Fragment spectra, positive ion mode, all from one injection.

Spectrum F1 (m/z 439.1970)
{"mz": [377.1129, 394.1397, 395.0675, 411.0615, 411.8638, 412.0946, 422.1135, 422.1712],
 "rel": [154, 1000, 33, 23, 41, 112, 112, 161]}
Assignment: Ion formula C23H27N4O5+; adduct and structure open. (p = 0.91). It comes off at 49.4 min.

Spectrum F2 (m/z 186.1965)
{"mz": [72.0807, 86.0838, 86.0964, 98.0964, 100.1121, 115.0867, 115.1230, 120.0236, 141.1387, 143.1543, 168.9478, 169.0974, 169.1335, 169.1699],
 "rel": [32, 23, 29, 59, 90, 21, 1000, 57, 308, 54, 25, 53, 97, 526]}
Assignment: Ion C10H24N3+, likely [M+H]+ of C10H23N3; structure open. (p = 0.96). It comes off at 9.7 min.

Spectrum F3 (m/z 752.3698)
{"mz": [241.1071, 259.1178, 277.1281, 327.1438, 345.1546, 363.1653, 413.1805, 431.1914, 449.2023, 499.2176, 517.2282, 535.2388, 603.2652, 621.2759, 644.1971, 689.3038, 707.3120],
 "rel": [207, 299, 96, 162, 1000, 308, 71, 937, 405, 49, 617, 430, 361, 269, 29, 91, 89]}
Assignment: Ion C34H58NO17+, likely [M+NH4]+ of C34H54O17; structure open. (p = 0.92). It comes off at 73.9 min.
Structure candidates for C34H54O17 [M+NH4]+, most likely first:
- CCOC(=O)CC(C)OC(=O)CC(C)OC(=O)CC(C)OC(=O)CC(C)OC(=O)CC(C)OC(=O)CC(C)OC(=O)CC(C)OC(=O)CC(C)O (in silico), p=16%
- something else, p=84%

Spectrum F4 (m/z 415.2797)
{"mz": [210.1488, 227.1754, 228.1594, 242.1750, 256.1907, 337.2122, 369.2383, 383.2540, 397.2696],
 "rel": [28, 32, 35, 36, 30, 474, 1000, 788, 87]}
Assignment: Ion C21H39N2O6+, likely [M+H]+ of C21H38N2O6; structure open. (p = 1.00). It comes off at 56.5 min.

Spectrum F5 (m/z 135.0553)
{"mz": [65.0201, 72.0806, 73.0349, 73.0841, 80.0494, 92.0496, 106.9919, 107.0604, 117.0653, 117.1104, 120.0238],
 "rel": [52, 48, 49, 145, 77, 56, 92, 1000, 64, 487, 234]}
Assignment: Ion formula C7H7N2O+; adduct and structure open. (p = 0.99). It comes off at 10.5 min.

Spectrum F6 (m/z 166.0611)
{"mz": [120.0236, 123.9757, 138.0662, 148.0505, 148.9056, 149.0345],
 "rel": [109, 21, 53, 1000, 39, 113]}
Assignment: Ion C7H8N3O2+, likely [M+H]+ of C7H7N3O2; structure open. (p = 0.83). It comes off at 8.7 min.

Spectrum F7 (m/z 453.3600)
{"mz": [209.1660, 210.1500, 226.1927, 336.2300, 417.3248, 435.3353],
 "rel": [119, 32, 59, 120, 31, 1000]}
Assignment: Unassigned. It comes off at 36.7 min.

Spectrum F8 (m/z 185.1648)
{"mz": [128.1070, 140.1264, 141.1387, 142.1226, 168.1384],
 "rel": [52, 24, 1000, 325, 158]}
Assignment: Ion formula C10H21N2O+; adduct and structure open. (p = 0.99). It comes off at 30.0 min.

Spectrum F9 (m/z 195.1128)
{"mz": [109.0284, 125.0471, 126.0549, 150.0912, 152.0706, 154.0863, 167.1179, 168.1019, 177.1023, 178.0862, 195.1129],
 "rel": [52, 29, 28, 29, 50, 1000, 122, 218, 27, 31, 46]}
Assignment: Ion formula C10H15N2O2+; adduct and structure open. (p = 0.99). It comes off at 37.7 min.

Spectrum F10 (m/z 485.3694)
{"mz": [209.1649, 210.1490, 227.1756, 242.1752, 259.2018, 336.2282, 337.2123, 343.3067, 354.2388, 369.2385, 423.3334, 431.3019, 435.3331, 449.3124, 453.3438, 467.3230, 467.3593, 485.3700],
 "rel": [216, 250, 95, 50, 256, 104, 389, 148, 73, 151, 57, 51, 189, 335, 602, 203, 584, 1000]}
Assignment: Ion C25H49N4O5+, likely [M+H]+ of C25H48N4O5; structure open. (p = 0.97). It comes off at 37.4 min.

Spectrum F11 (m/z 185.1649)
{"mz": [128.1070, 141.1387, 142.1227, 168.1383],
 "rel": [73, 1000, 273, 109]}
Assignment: Ion formula C10H21N2O+; adduct and structure open. (p = 0.99). It comes off at 31.8 min.

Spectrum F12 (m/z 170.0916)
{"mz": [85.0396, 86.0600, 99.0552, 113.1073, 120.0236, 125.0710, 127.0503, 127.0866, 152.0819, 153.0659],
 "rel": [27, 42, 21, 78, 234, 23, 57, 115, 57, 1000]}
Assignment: Ion C7H12N3O2+, likely [M+H]+ of C7H11N3O2; structure open. (p = 0.81). It comes off at 10.1 min.

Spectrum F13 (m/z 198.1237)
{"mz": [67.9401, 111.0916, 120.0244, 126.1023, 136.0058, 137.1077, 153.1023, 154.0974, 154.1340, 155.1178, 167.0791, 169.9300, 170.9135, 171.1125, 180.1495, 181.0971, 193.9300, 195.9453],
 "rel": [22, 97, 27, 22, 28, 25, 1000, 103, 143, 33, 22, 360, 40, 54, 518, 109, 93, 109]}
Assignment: Ion formula C9H16N3O2+; adduct and structure open. (p = 0.94). It comes off at 21.1 min.

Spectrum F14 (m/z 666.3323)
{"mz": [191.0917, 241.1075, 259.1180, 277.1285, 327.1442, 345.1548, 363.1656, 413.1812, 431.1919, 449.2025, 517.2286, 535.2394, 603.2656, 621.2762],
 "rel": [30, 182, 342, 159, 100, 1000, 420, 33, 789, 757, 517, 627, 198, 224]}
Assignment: Ion C30H52NO15+, likely [M+NH4]+ of C30H48O15; structure open. (p = 0.91). It comes off at 71.8 min.
Structure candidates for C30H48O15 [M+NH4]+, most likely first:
- CCOC(=O)CC(C)OC(=O)CC(C)OC(=O)CC(C)OC(=O)CC(C)OC(=O)CC(C)OC(=O)CC(C)OC(=O)CC(C)O (in silico), p=17%
- something else, p=83%

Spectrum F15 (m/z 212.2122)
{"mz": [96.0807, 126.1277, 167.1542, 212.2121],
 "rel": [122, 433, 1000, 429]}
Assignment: Ion C12H26N3+, likely [M+H]+ of C12H25N3; structure open. (p = 0.97). It comes off at 10.0 min.

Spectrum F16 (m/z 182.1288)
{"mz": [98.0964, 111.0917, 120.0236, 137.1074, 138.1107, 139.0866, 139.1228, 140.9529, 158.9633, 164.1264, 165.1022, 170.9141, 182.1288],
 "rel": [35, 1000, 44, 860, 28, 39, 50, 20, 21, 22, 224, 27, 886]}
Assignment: Ion C9H16N3O+, likely [M+H]+ of C9H15N3O; structure open. (p = 0.89). It comes off at 10.4 min.

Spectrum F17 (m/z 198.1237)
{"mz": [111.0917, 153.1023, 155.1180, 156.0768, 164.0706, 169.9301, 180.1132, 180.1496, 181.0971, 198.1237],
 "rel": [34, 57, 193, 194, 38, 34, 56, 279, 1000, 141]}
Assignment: Ion C9H16N3O2+, likely [M+H]+ of C9H15N3O2; structure open. (p = 0.79). It comes off at 10.3 min.

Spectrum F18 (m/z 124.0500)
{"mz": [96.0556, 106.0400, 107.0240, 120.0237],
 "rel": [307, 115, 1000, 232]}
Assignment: Ion C5H6N3O+, likely [M+H]+ of C5H5N3O; structure open. (p = 0.98). It comes off at 8.0 min.
Structure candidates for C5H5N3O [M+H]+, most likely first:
- Pyrazinamide, NC(=O)c1cnccn1, p=20%
- 6-amino-2-iminopyridin-3-one, N=C1N=C(N)C=CC1=O, p=16%
- 2-amino-5-methylidenepyrimidin-4-one, C=C1C=NC(N)=NC1=O, p=3%
- something else, p=61%

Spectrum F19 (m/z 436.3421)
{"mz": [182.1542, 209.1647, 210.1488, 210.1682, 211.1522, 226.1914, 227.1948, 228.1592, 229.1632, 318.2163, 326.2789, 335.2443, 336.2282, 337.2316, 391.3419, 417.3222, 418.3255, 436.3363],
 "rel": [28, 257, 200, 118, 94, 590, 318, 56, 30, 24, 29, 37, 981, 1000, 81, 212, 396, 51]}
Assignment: Unknown. It comes off at 71.3 min.

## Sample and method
Source given for the study: environmental samples
Mass spectrometer: LTQ Orbitrap Velos Pro
Study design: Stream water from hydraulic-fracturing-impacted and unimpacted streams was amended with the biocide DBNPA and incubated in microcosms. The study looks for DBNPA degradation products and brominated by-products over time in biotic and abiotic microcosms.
Treatment: DBNPA biocide
Setting: Laurel stream
Microcosm type: abiotic
Health: hydraulic fracturing impacted
Time: day 28
Material: stream water
Title: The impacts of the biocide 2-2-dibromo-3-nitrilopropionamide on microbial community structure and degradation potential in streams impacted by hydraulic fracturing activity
